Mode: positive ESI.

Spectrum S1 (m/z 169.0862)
69.0340	3
79.0545	6	C6H7+ loss of C3H6O3
81.0702	36	C6H9+ loss of C3H4O3
85.0652	4
99.0806	6	C6H11O+ loss of C3H2O2
109.0650	100	C7H9O+ loss of C2H4O2
110.0687	4
111.0443	29	C6H7O2+ loss of C3H6O
123.0806	41
127.0759	17	C7H11O2+ loss of C2H2O
128.0192	7
141.0918	4	C8H13O2+ loss of CO
151.0756	11	C9H11O2+ loss of H2O
169.0859	17	C9H13O3+ (precursor)
Assignment: Ion formula C9H13O3+; adduct and structure open. Retention time: 0.7 min.

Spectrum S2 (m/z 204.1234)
81.0700	10	C6H9+
109.0650	100	C7H9O+ loss of C2H9NO3
110.0684	5
111.0439	10	C6H7O2+ loss of C3H11NO2
123.0808	24
127.0758	5	C7H11O2+ loss of C2H7NO2
141.0912	14	C8H13O2+ loss of CH5NO2
169.0863	59	C9H13O3+ loss of H2O + NH3
170.0899	5
Assignment: Ion formula C9H18NO4+; adduct and structure open. Retention time: 0.7 min.

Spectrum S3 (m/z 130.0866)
55.0548	12	C4H7+ loss of C2H5NO2
70.0655	100	C4H8N+ loss of C2H4O2
85.0650	45	C5H9O+ loss of CH3NO
88.9527	7
97.0077	7
98.0602	31	C5H8NO+ loss of CH4O
130.0868	9	C6H12NO2+ (precursor)
Assignment: Ion formula C6H12NO2+; adduct and structure open. Retention time: 0.8 min.

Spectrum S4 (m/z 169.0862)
69.0338	3
81.0701	36	C6H9+ loss of C3H4O3
93.9766	3
99.0810	4	C6H11O+ loss of C3H2O2
109.0651	100	C7H9O+ loss of C2H4O2
111.0442	29	C6H7O2+ loss of C3H6O
123.0806	43
124.0758	4
125.0361	4
127.0757	14	C7H11O2+ loss of C2H2O
128.0194	5
141.0909	5	C8H13O2+ loss of CO
151.0753	11	C9H11O2+ loss of H2O
169.0862	20	C9H13O3+ (precursor)
Assignment: Ion formula C9H13O3+; adduct and structure open. Retention time: 0.8 min.

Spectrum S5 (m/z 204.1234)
81.0700	10	C6H9+
86.0968	3
109.0650	100	C7H9O+ loss of C2H9NO3
110.0682	4
111.0443	8	C6H7O2+ loss of C3H11NO2
123.0807	20
127.0757	6	C7H11O2+ loss of C2H7NO2
141.0915	14	C8H13O2+ loss of CH5NO2
169.0862	63	C9H13O3+ loss of H2O + NH3
170.0899	5
Assignment: Ion formula C9H18NO4+; adduct and structure open. Likely class: Lactones. Retention time: 0.8 min.

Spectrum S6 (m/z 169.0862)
69.0339	3
79.0545	3
81.0701	32	C6H9+ loss of C3H4O3
109.0650	100	C7H9O+ loss of C2H4O2
111.0444	34	C6H7O2+ loss of C3H6O
123.0806	36
124.0757	3
127.0757	10	C7H11O2+ loss of C2H2O
128.0196	5
151.0755	4	C9H11O2+ loss of H2O
169.0856	19	C9H13O3+ (precursor)
Assignment: Ion formula C9H13O3+; adduct and structure open. Retention time: 0.9 min.

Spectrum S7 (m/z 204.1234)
81.0702	9	C6H9+
109.0651	100	C7H9O+ loss of C2H9NO3
110.0683	5
111.0444	9	C6H7O2+ loss of C3H11NO2
123.0806	21
127.0756	7	C7H11O2+ loss of C2H7NO2
141.0916	13	C8H13O2+ loss of CH5NO2
144.0816	3
146.0604	27
151.0758	4
169.0862	75	C9H13O3+ loss of H2O + NH3
170.0895	5
188.0709	44
Assignment: Likely formula C9H14O4 ([M+NH4]+, ion C9H18NO4+). Likely class: Lactones. Retention time: 0.9 min.

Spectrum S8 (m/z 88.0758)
53.0391	6	C4H5+ loss of H2O + NH3
70.0655	100	C4H8N+ loss of H2O
71.0495	15	C4H7O+ loss of NH3
88.0759	65	C4H10NO+ (precursor)
Assignment: Likely formula C4H9NO ([M+H]+, ion C4H10NO+). Retention time: 0.9 min.
Ranked candidates for C4H9NO [M+H]+: 3-iminobutan-2-ol, CC(=N)C(C)O: 12%; 4-iminobutan-2-ol, CC(O)CC=N: 8%; 4-iminobutan-1-ol, N=CCCCO: 5%; not listed: 75%

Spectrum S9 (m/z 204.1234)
81.0701	12	C6H9+
109.0650	100	C7H9O+ loss of C2H9NO3
110.0679	5
111.0440	5	C6H7O2+ loss of C3H11NO2
123.0806	19
127.0757	8	C7H11O2+ loss of C2H7NO2
141.0915	17	C8H13O2+ loss of CH5NO2
146.0602	8
169.0862	69	C9H13O3+ loss of H2O + NH3
170.0890	5
188.0713	16
Assignment: Ion formula C9H18NO4+; adduct and structure open. Likely class: Lactones. Retention time: 1.0 min.

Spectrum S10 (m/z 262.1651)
50.9667	7
74.0964	6
97.0649	12	C6H9O+
101.0598	46	C5H9O2+
103.9912	7
109.0652	19	C7H9O+
123.0805	14
124.1500	7
137.0396	7
169.0860	100	C9H13O3+ loss of C3H11NO2
219.2651	7
Assignment: Likely formula C12H20O5 ([M+NH4]+, ion C12H24NO5+). Retention time: 1.0 min.

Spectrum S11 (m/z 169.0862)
69.0338	4
70.0655	10
79.0543	5	C6H7+ loss of C3H6O3
81.0702	35	C6H9+ loss of C3H4O3
92.9439	3
99.0807	4	C6H11O+ loss of C3H2O2
109.0650	100	C7H9O+ loss of C2H4O2
110.0683	6
111.0443	25	C6H7O2+ loss of C3H6O
123.0806	47
127.0758	12	C7H11O2+ loss of C2H2O
128.0192	7
146.0296	4
151.0760	9	C9H11O2+ loss of H2O
169.0858	23	C9H13O3+ (precursor)
Assignment: Level 4: C9H13O3+. Possibly an in-source product of S10. Retention time: 1.1 min.

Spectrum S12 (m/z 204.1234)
81.0702	10	C6H9+
109.0651	100	C7H9O+ loss of C2H9NO3
110.0685	4
111.0443	8	C6H7O2+ loss of C3H11NO2
123.0807	22
127.0758	8	C7H11O2+ loss of C2H7NO2
141.0914	14	C8H13O2+ loss of CH5NO2
151.0755	3
169.0862	66	C9H13O3+ loss of H2O + NH3
170.0901	4
Assignment: Likely formula C9H14O4 ([M+NH4]+, ion C9H18NO4+). Retention time: 1.1 min.
Ranked candidates for C9H14O4 [M+NH4]+: 3-(2,2-dimethyl-5-oxooxolan-3-yl)propanoic acid, CC1(C)OC(=O)CC1CCC(=O)O: 6%; 3-hydroxy-5,5-dimethyl-3-(2-oxopropyl)oxolan-2-one, CC(=O)CC1(O)CC(C)(C)OC1=O: 4%; not listed: 90%

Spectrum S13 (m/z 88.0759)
53.0392	7	C4H5+ loss of H2O + NH3
56.9654	4
70.0656	100	C4H8N+ loss of H2O
71.0496	12	C4H7O+ loss of NH3
88.0759	67	C4H10NO+ (precursor)
Assignment: Likely formula C4H9NO ([M+H]+, ion C4H10NO+). Retention time: 1.1 min.
Ranked candidates for C4H9NO [M+H]+: 3-iminobutan-2-ol, CC(=N)C(C)O: 12%; 4-iminobutan-2-ol, CC(O)CC=N: 8%; 4-iminobutan-1-ol, N=CCCCO: 5%; not listed: 75%

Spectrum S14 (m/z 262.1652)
51.9621	5
59.0499	6	C3H7O+
97.0653	7	C6H9O+
101.0600	29	C5H9O2+
109.0648	22	C7H9O+
115.0756	6	C6H11O2+
123.0807	16
139.0753	7	C8H11O2+
167.1059	7
169.0861	100	C9H13O3+ loss of C3H11NO2
203.0826	8
227.1263	8
Assignment: Ion formula C12H24NO5+; adduct and structure open. Retention time: 1.1 min.

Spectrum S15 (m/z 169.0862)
69.0339	4	C4H5O+
70.0655	4
79.0546	4
81.0701	31	C6H9+ loss of C3H4O3
85.0652	4	C5H9O+ loss of C4H4O2
86.9318	4
99.0804	5	C6H11O+ loss of C3H2O2
109.0651	100	C7H9O+ loss of C2H4O2
111.0443	44	C6H7O2+ loss of C3H6O
113.0710	7
123.0808	39
127.0758	16	C7H11O2+ loss of C2H2O
128.0197	4
151.0756	7	C9H11O2+ loss of H2O
152.0343	9
169.0859	17	C9H13O3+ (precursor)
Assignment: Ion formula C9H13O3+; adduct and structure open. Retention time: 1.2 min.

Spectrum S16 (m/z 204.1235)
81.0699	11	C6H9+
101.0599	3
109.0651	100	C7H9O+ loss of C2H9NO3
110.0685	4
111.0440	7	C6H7O2+ loss of C3H11NO2
123.0809	21
127.0758	8	C7H11O2+ loss of C2H7NO2
141.0916	16	C8H13O2+ loss of CH5NO2
151.0761	3
169.0862	67	C9H13O3+ loss of H2O + NH3
187.0968	3
Assignment: Ion formula C9H18NO4+; adduct and structure open. Likely class: Lactones. Retention time: 1.2 min.

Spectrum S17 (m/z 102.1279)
53.0391	2
55.0547	1	C4H7+ loss of C2H9N
56.9654	2
57.0704	1	C4H9+ loss of C2H7N
58.0656	5	C3H8N+ loss of C3H8
59.0498	1
60.0449	2
70.0655	8
72.0811	2	C4H10N+ loss of C2H6
74.0604	2
74.0968	14	C4H12N+ loss of C2H4
78.9972	1
84.0448	1
84.9600	3
85.0650	3
87.0685	1
97.0079	1
102.1280	100	C6H16N+ (precursor)
Assignment: Likely formula C6H15N ([M+H]+, ion C6H16N+). Likely class: Organonitrogen compounds. Retention time: 1.2 min.
Ranked candidates for C6H15N [M+H]+: Triethylamine, CCN(CC)CC: 36%; N,N-dimethylbutylamine, CCCCN(C)C: 5%; hexylamine, CCCCCCN: 4%; not listed: 55%

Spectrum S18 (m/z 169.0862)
79.0544	6	C6H7+ loss of C3H6O3
81.0702	29	C6H9+ loss of C3H4O3
95.0856	3
99.0804	4
107.0863	3
109.0651	100	C7H9O+ loss of C2H4O2
111.0445	28	C6H7O2+ loss of C3H6O
123.0808	38
127.0756	13	C7H11O2+ loss of C2H2O
146.0302	5
151.0759	7	C9H11O2+ loss of H2O
169.0860	14	C9H13O3+ (precursor)
Assignment: Ion formula C9H13O3+; adduct and structure open. Retention time: 1.2 min.

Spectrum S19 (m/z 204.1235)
81.0701	10	C6H9+
109.0651	100	C7H9O+ loss of C2H9NO3
110.0686	6
111.0443	8	C6H7O2+ loss of C3H11NO2
123.0807	26
127.0756	5	C7H11O2+ loss of C2H7NO2
141.0916	13	C8H13O2+ loss of CH5NO2
169.0863	72	C9H13O3+ loss of H2O + NH3
170.0895	6
Assignment: Likely formula C9H14O4 ([M+NH4]+, ion C9H18NO4+). Likely class: Lactones. Retention time: 1.3 min.
Ranked candidates for C9H14O4 [M+NH4]+: 3-(2,2-dimethyl-5-oxooxolan-3-yl)propanoic acid, CC1(C)OC(=O)CC1CCC(=O)O: 6%; 3-hydroxy-5,5-dimethyl-3-(2-oxopropyl)oxolan-2-one, CC(=O)CC1(O)CC(C)(C)OC1=O: 4%; not listed: 90%

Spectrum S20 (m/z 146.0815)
53.0392	6	C4H5+ loss of C2H7NO3
55.0548	4	C4H7+ loss of C2H5NO3
70.0655	100	C4H8N+ loss of C2H4O3
85.0649	25	C5H9O+ loss of CH3NO2
87.0681	4
102.0915	46	C5H12NO+ loss of CO2
114.0553	50	C5H8NO2+ loss of CH4O
128.0710	5	C6H10NO2+ loss of H2O
146.0818	3	C6H12NO3+ (precursor)
Assignment: Likely formula C6H11NO3 ([M+H]+, ion C6H12NO3+). Retention time: 1.3 min.

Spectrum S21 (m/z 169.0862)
79.0546	4
81.0702	35	C6H9+ loss of C3H4O3
99.0805	6	C6H11O+ loss of C3H2O2
107.0863	3
109.0650	100	C7H9O+ loss of C2H4O2
110.0684	6
111.0443	29	C6H7O2+ loss of C3H6O
123.0807	42
127.0757	11	C7H11O2+ loss of C2H2O
128.0191	5
136.0762	4
141.0912	4	C8H13O2+ loss of CO
146.0301	5
151.0757	8	C9H11O2+ loss of H2O
169.0861	19	C9H13O3+ (precursor)
Assignment: Ion formula C9H13O3+; adduct and structure open. Retention time: 1.3 min.

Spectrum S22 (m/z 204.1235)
81.0701	10	C6H9+
109.0651	100	C7H9O+ loss of C2H9NO3
110.0684	4
111.0442	8	C6H7O2+ loss of C3H11NO2
123.0807	25
127.0752	5	C7H11O2+ loss of C2H7NO2
141.0918	12	C8H13O2+ loss of CH5NO2
169.0862	69	C9H13O3+ loss of H2O + NH3
170.0902	5
187.0964	3
Assignment: Likely formula C9H14O4 ([M+NH4]+, ion C9H18NO4+). Likely class: Lactones. Retention time: 1.3 min.
Ranked candidates for C9H14O4 [M+NH4]+: 3-(2,2-dimethyl-5-oxooxolan-3-yl)propanoic acid, CC1(C)OC(=O)CC1CCC(=O)O: 6%; 3-hydroxy-5,5-dimethyl-3-(2-oxopropyl)oxolan-2-one, CC(=O)CC1(O)CC(C)(C)OC1=O: 4%; not listed: 90%

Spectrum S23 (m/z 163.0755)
74.8799	4
84.9594	7
105.0337	100	C7H5O+ loss of C3H6O
116.0710	7
139.9353	3
163.0755	37	C10H11O2+ (precursor)
Assignment: Likely formula C10H10O2 ([M+H]+, ion C10H11O2+). Retention time: 1.4 min.
Ranked candidates for C10H10O2 [M+H]+: Allyl benzoate, C=CCOC(=O)c1ccccc1: 9%; Benzoylacetone, CC(=O)CC(=O)c1ccccc1: 4%; not listed: 87%

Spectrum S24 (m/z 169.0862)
79.0545	7	C6H7+ loss of C3H6O3
81.0703	27	C6H9+ loss of C3H4O3
99.0804	5	C6H11O+ loss of C3H2O2
109.0651	100	C7H9O+ loss of C2H4O2
110.0683	5
111.0442	24	C6H7O2+ loss of C3H6O
123.0807	37
124.0757	3
127.0755	20	C7H11O2+ loss of C2H2O
128.0191	6
151.0759	8	C9H11O2+ loss of H2O
169.0867	16	C9H13O3+ (precursor)
Assignment: Ion formula C9H13O3+; adduct and structure open. Retention time: 1.4 min.

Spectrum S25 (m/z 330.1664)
60.0449	28	C2H6NO+
84.0446	15	C4H6NO+
86.0966	49	C5H12N+
88.0395	10	C3H6NO2+
106.0501	100	C3H8NO3+
129.0663	10	C5H9N2O2+
141.0663	10	C6H9N2O2+
197.1291	70	C10H17N2O2+
198.1320	4
225.1234	6	C11H17N2O3+
312.1566	3
Assignment: Ion formula C14H24N3O6+; adduct and structure open. Likely class: Carboxylic acids and derivatives. Retention time: 1.4 min.
Ranked candidates: Glu-Leu-Ser, CC(C)CC(NC(=O)C(N)CCC(=O)O)C(=O)NC(CO)C(=O)O as [M+H-H2O]+: 12%; CC(C)CC(NC(=O)C1CCC(=O)N1)C(=O)NC(CO)C(=O)O as [M+H]+ (in silico): 7%; Glu-Ile-Ser, CCC(C)C(NC(=O)C(N)CCC(=O)O)C(=O)NC(CO)C(=O)O as [M+H-H2O]+: 4%; not listed: 77%

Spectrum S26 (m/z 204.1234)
81.0704	11	C6H9+
99.0808	4
109.0651	100	C7H9O+ loss of C2H9NO3
110.0681	4
111.0443	9	C6H7O2+ loss of C3H11NO2
123.0808	23
127.0753	6	C7H11O2+ loss of C2H7NO2
141.0915	14	C8H13O2+ loss of CH5NO2
151.0748	4
169.0863	63	C9H13O3+ loss of H2O + NH3
Assignment: Ion formula C9H18NO4+; adduct and structure open. Likely class: Lactones. Retention time: 1.4 min.

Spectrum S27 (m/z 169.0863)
79.0547	3
81.0701	34	C6H9+ loss of C3H4O3
99.0807	6	C6H11O+ loss of C3H2O2
109.0651	100	C7H9O+ loss of C2H4O2
110.0687	3
111.0444	33	C6H7O2+ loss of C3H6O
123.0809	40
127.0755	13	C7H11O2+ loss of C2H2O
128.0199	4
141.0914	5	C8H13O2+ loss of CO
151.0755	8	C9H11O2+ loss of H2O
169.0864	20	C9H13O3+ (precursor)
Assignment: Ion formula C9H13O3+; adduct and structure open. Retention time: 1.5 min.

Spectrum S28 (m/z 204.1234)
81.0701	10	C6H9+
109.0650	100	C7H9O+ loss of C2H9NO3
110.0685	3
111.0442	6	C6H7O2+ loss of C3H11NO2
123.0805	22
127.0758	7	C7H11O2+ loss of C2H7NO2
141.0914	13	C8H13O2+ loss of CH5NO2
151.0765	4
169.0861	70	C9H13O3+ loss of H2O + NH3
170.0895	4
Assignment: Ion formula C9H18NO4+; adduct and structure open. Retention time: 1.5 min.

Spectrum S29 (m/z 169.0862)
79.0547	3
81.0702	28	C6H9+ loss of C3H4O3
109.0652	100	C7H9O+ loss of C2H4O2
110.0682	3
111.0445	27	C6H7O2+ loss of C3H6O
123.0809	41
127.0759	17	C7H11O2+ loss of C2H2O
128.0195	3
141.0921	4
146.0310	4
151.0758	7	C9H11O2+ loss of H2O
169.0863	19	C9H13O3+ (precursor)
Assignment: Ion formula C9H13O3+; adduct and structure open. Retention time: 1.6 min.

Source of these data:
Sample origin: Homo sapiens
Mass spectrometer: Q Exactive
Study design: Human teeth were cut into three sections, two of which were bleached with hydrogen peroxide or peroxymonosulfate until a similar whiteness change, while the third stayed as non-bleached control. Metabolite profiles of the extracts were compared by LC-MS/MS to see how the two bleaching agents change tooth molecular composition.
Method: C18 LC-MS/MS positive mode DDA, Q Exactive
Treatment: peroxymonosulfate bleaching
Material: tooth crown (enamel and dentin)
Project: phase 3 300 human teeth samples
Keywords: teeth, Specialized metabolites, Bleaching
